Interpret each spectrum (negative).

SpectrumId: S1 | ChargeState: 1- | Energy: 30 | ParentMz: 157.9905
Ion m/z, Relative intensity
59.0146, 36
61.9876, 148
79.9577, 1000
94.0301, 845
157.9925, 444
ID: Ion formula C5H4NO3S-; adduct and structure open. RT 2.0 min.
Peak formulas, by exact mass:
94.0301: C5H4NO-
157.9925: C5H4NO3S- (precursor)

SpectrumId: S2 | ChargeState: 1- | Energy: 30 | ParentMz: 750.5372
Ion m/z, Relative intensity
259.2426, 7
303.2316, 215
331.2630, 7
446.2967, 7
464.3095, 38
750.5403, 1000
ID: C43H77NO7P-; most likely C43H78NO7P as [M-H]-. No structure assigned. RT 2.2 min.
Peak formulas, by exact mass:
303.2316: C20H31O2-
464.3095: C23H47NO6P-
750.5403: C43H77NO7P- (precursor)

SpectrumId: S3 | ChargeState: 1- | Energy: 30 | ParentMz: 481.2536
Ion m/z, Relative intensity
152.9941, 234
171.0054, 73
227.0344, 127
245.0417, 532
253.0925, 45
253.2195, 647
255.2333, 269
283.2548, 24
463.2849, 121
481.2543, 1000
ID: Lipid: LPG 16:1 (C22H43O9P, [M-H]-). RT 2.0 min.
Peak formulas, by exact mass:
152.9941: C3H6O5P-
171.0054: C3H8O6P-
253.2195: C16H29O2-
255.2333: C16H31O2-
481.2543: C22H42O9P- (precursor)

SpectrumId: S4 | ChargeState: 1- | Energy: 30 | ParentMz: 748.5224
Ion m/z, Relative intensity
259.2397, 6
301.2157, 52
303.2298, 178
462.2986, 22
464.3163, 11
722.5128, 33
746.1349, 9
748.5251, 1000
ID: C43H75NO7P-; most likely C43H76NO7P as [M-H]-. No structure assigned. RT 2.1 min.
Peak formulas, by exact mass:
301.2157: C20H29O2-
303.2298: C20H31O2-
462.2986: C23H45NO6P-
464.3163: C23H47NO6P-
722.5128: C41H73NO7P-
748.5251: C43H75NO7P- (precursor)

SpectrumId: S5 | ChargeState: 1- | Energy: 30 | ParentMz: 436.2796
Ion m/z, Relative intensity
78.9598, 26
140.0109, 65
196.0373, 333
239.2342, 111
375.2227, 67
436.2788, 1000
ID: Ion formula C21H43NO6P-; adduct and structure open. RT 2.1 min.
Peak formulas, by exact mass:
78.9598: O3P-
140.0109: C2H7NO4P-
196.0373: C5H11NO5P-
436.2788: C21H43NO6P- (precursor)

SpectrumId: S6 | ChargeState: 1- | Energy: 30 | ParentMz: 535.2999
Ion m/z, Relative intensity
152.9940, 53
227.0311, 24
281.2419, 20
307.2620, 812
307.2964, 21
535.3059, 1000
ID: LPG 20:2, C26H49O9P, [M-H]-; lysophosphatidylglycerol by its class-specific fragments. The chain is known only by its carbons and double bonds. RT 2.2 min.
Peak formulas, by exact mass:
152.9940: C3H6O5P-
307.2620: C20H35O2-
535.3059: C26H48O9P- (precursor)

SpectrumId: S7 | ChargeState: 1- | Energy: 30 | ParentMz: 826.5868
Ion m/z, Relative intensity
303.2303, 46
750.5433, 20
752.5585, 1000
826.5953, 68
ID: Ion formula C46H85NO9P-; adduct and structure open. Class: Glycerophospholipids. RT 2.2 min.
Peak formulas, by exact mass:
303.2303: C20H31O2-
826.5953: C46H85NO9P- (precursor)

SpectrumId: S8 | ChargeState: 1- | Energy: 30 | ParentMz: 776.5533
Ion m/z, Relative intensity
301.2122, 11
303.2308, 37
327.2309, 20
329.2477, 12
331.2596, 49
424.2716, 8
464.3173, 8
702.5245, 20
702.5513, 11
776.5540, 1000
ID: C45H79NO7P-; most likely C45H80NO7P as [M-H]-. No structure assigned. RT 2.2 min.
Peak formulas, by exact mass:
303.2308: C20H31O2-
329.2477: C22H33O2-
331.2596: C22H35O2-
464.3173: C23H47NO6P-
702.5513: C43H77NO4P-
776.5540: C45H79NO7P- (precursor)

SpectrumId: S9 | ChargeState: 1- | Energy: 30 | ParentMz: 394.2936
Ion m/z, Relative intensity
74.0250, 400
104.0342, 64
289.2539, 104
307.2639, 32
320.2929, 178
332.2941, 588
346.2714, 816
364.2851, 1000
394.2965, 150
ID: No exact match. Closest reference: FA 18:1 amide of serine ([M-H]- 368.2806), shifted by +26.0157 (+C2H2). Formula C23H41NO4, [M-H]-. Reads as C2H2 more (two carbons and a double bond). RT 2.0 min.
Peak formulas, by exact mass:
74.0250: C2H4NO2-
104.0342: C3H6NO3-
289.2539: C20H33O-
307.2639: C20H35O2-
320.2929: C21H38NO-
332.2941: C22H38NO-
346.2714: C22H36NO2-
364.2851: C22H38NO3-
394.2965: C23H40NO4- (precursor)

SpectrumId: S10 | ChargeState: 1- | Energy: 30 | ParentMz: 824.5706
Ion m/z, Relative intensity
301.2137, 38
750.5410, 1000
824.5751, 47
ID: Ion formula C46H83NO9P-; adduct and structure open. RT 2.2 min.
Peak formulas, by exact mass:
750.5410: C43H77NO7P-
824.5751: C46H83NO9P- (precursor)

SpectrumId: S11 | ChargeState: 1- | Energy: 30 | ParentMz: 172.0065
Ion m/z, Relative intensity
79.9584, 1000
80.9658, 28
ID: C6H6NO3S-; most likely C6H7NO3S as [M-H]-. No structure assigned. RT 2.0 min.
Ranked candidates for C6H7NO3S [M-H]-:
Metanilic acid, Nc1cccc(S(=O)(=O)O)c1, p=31%
Sulfanilic acid, Nc1ccc(S(=O)(=O)O)cc1, p=17%
Aniline-2-sulfonic acid, Nc1ccccc1S(=O)(=O)O, p=11%
7-azabicyclo[2.2.1]hepta-2,5-diene-2-sulfonic acid, O=S(=O)(O)C1=CC2C=CC1N2, p=3%
something else, p=38%

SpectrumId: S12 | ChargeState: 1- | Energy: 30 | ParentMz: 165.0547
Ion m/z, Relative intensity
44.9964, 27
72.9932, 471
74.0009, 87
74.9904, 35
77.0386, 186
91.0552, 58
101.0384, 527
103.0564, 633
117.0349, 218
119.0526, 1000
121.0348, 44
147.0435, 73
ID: [M-H]- of 3-phenyllactic acid (C9H10O3); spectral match. O=C(O)C(O)Cc1ccccc1. RT 2.2 min.
Peak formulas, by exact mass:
72.9932: C2HO3-
91.0552: C7H7- (piece *Cc1ccccc1)
101.0384: C8H5-
103.0564: C8H7-
117.0349: C8H5O-
147.0435: C9H7O2-

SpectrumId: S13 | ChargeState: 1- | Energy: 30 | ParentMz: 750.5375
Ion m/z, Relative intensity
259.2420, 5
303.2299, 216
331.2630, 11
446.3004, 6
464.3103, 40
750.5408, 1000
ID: C43H77NO7P-; most likely C43H78NO7P as [M-H]-. No structure assigned. Class: Glycerophospholipids. RT 2.2 min.
Peak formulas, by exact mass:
303.2299: C20H31O2-
331.2630: C22H35O2-
464.3103: C23H47NO6P-
750.5408: C43H77NO7P- (precursor)

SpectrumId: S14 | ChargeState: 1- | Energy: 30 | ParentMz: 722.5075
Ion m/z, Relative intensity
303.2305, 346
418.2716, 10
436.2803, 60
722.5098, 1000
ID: C41H73NO7P-; most likely C41H74NO7P as [M-H]-. No structure assigned. RT 2.1 min.
Peak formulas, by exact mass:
303.2305: C20H31O2-
436.2803: C21H43NO6P-
722.5098: C41H73NO7P- (precursor)

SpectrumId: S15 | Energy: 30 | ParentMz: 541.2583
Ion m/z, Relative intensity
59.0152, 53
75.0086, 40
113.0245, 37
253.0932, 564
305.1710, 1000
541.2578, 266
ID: No confident match or formula. RT 2.2 min.

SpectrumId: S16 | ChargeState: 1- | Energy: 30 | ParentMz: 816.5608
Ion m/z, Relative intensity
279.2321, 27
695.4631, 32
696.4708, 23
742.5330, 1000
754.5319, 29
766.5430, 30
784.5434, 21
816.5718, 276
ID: Lipid PC 34:2 (C42H80NO8P, [M+CH3COO]-); chains and positions are not fixed. RT 2.0 min.
Peak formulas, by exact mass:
742.5330: C41H77NO8P-
816.5718: C44H83NO10P- (precursor)

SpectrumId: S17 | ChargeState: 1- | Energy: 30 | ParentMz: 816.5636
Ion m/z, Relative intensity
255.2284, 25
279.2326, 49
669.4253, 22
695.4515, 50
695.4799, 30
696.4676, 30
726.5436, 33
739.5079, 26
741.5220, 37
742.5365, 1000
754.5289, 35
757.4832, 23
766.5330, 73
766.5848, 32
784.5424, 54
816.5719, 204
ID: Lipid PC 34:2 (C42H80NO8P, [M+CH3COO]-); chains and positions are not fixed. RT 2.0 min.
Peak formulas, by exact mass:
279.2326: C18H31O2-
742.5365: C41H77NO8P-
766.5330: C43H77NO8P-
784.5424: C43H79NO9P-
816.5719: C44H83NO10P- (precursor)

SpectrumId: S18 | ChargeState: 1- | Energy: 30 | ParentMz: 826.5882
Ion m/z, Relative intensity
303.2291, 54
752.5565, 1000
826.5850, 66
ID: Lipid PC O-36:4 (C44H82NO7P, [M+CH3COO]-); chains and positions are not fixed. RT 2.2 min.
Peak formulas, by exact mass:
303.2291: C20H31O2-
752.5565: C43H79NO7P-
826.5850: C46H85NO9P- (precursor)

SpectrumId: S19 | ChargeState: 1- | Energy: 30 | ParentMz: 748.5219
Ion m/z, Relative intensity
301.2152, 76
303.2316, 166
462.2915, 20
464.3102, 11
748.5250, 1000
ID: C43H75NO7P-; most likely C43H76NO7P as [M-H]-. No structure assigned. Class: Glycerophospholipids. RT 2.2 min.
Peak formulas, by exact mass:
301.2152: C20H29O2-
303.2316: C20H31O2-
464.3102: C23H47NO6P-
748.5250: C43H75NO7P- (precursor)

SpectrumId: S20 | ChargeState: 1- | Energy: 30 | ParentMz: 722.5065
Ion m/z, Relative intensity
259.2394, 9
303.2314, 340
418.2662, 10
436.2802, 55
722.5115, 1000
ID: C41H73NO7P-; most likely C41H74NO7P as [M-H]-. No structure assigned. Class: Glycerophospholipids. RT 2.2 min.
Peak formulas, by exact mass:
303.2314: C20H31O2-
436.2802: C21H43NO6P-
722.5115: C41H73NO7P- (precursor)

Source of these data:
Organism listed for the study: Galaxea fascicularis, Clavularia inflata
MS platform: ABI Sciex 6600 TripleTOF
Time: 72 h
Treatment: control (27 °C)
Method: HILIC, negative mode
Material: whole coral holobiont
This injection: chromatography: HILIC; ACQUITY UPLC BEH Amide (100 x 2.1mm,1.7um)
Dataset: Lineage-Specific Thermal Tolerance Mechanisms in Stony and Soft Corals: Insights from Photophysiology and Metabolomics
